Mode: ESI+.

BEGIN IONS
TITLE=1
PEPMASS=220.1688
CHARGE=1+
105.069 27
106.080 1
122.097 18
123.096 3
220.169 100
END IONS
Assigned ions: 122.097 C8H12N+, 105.069 C8H9+. C14H22NO+; most likely C14H21NO as [M+H]+. No structure assigned. Likely class: Fatty Acyls. (p = 0.98). It comes off at 285 s.
Candidates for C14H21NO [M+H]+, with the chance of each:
  15% 4-methyl-N-(2-phenylethyl)pentanamide, CC(C)CCC(=O)NCCc1ccccc1 (in silico)
  85% something else

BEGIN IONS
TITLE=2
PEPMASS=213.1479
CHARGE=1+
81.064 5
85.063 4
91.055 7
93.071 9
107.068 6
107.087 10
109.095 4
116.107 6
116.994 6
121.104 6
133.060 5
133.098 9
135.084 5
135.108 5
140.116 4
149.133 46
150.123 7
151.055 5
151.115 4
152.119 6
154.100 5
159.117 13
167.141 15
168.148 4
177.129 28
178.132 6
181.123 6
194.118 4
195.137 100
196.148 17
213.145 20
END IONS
Main product ions: 195.137 C12H19O2+, 149.133 C11H17+. Ion formula C12H21O3+; adduct and structure open. (p = 1.00). It comes off at 322 s.

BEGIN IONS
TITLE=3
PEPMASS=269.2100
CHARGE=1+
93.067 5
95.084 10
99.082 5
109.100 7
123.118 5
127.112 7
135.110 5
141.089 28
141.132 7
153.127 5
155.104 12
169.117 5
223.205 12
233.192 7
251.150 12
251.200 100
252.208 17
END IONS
Assigned ions: 251.200 C16H27O2+, 223.205 C15H27O+, 109.100 C8H13+, 95.084 C7H11+. Ion formula C16H29O3+; adduct and structure open. (p = 0.95). It comes off at 342 s.
Candidates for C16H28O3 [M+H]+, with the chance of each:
  14% NP45, CC1(C)CCCC2(C)C1CCC(C)(O)C2CC(=O)O
  86% something else

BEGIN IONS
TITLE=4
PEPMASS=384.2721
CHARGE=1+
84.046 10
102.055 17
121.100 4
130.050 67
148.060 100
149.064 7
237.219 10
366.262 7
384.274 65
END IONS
Fragment formulas: 237.219 C16H29O+, 148.060 C5H10NO4+, 130.050 C5H8NO3+, 102.055 C4H8NO2+. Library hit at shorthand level: FA 16:1 amide of glutamic acid | C21H37NO5 | [M+H]+. Compound class: N-acyl amide. It comes off at 363 s.

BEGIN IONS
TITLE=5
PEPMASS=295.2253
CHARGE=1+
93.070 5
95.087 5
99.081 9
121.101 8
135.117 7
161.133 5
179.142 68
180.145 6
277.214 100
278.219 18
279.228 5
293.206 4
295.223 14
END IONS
FA 18:3;O, C18H30O3, [M+H]+ (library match). The places of the oxygens and of any double bond are not determined. It comes off at 363 s.

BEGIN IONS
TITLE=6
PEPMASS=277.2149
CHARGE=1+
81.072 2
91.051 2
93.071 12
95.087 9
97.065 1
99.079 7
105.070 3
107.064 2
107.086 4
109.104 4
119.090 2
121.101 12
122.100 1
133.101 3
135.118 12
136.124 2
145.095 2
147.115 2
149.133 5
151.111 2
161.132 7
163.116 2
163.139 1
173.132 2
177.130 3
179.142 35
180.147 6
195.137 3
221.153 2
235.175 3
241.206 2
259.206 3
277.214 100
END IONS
Ion formula C18H29O2+; adduct and structure open. (p = 1.00). It comes off at 364 s.

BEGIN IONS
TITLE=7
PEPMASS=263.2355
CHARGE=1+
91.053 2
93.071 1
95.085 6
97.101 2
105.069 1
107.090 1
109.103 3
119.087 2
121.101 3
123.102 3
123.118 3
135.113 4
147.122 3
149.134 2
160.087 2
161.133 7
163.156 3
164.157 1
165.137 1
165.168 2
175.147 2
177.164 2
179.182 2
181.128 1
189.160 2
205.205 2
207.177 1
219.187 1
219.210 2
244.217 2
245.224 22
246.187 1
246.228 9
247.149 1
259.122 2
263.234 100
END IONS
Ion formula C18H31O+; adduct and structure open. (p = 0.99). It comes off at 365 s.

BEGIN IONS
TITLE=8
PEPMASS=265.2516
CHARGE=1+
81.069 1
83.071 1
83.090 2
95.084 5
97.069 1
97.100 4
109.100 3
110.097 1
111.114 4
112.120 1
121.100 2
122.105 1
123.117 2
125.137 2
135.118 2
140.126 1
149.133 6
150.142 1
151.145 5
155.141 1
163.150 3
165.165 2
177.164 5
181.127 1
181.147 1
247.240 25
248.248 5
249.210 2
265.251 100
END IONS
Fragment formulas: 247.240 C18H31+, 149.133 C11H17+. Ion formula C18H33O+; adduct and structure open. (p = 1.00). It comes off at 390 s.

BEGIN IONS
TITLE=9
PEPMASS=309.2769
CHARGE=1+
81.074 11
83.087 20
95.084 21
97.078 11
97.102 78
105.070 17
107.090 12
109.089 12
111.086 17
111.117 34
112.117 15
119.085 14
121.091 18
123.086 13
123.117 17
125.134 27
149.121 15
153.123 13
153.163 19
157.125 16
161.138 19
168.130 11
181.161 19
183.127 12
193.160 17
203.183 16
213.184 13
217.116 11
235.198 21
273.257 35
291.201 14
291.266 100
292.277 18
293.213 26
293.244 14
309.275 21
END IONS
Ion formula C20H37O2+; adduct and structure open. (p = 0.98). It comes off at 406 s.

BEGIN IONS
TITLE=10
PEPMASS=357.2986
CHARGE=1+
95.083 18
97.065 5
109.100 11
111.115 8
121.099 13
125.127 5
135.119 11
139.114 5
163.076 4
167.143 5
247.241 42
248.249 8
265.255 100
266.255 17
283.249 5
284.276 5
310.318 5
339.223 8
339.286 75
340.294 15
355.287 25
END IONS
C21H40O4, [M+H]+: MG 18:1 or an isomer (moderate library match). Belongs to monoacylglycerol. It comes off at 439 s.

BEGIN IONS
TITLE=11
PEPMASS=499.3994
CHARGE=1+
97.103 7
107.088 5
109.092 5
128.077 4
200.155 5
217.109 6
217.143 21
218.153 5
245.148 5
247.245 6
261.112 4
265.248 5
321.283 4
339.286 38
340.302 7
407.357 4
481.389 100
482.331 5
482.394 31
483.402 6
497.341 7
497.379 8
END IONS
Fragment formulas: 481.389 C29H53O5+, 339.286 C21H39O3+, 247.245 C18H31+, 217.143 C11H21O4+, 217.109 C10H17O5+, 97.103 C7H13+. Tentative composition C29H55O6+. (p = 0.58). It comes off at 477 s.

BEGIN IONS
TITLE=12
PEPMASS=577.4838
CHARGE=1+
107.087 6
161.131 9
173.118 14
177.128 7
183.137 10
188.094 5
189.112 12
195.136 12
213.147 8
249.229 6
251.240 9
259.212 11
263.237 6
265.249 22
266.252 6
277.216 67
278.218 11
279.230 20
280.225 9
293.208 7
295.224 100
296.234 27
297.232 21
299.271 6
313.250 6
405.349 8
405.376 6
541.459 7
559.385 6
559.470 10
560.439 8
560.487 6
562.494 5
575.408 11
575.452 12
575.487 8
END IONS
Fragments: 295.224 C18H31O3+, 279.230 C18H31O2+, 277.216 C18H29O2+, 173.118 C9H17O3+. Ion formula C36H65O5+; adduct and structure open. (p = 0.98). It comes off at 504 s.

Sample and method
Sample origin: Homo sapiens
MS platform: maXis
Preparation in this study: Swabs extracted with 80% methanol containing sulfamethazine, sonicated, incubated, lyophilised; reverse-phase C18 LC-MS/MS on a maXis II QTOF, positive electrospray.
Material: skin swab
Extract: 80% methanol
Method: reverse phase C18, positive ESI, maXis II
Clinical group: deceased
Treatment: decomposition of donor body outdoors
Study: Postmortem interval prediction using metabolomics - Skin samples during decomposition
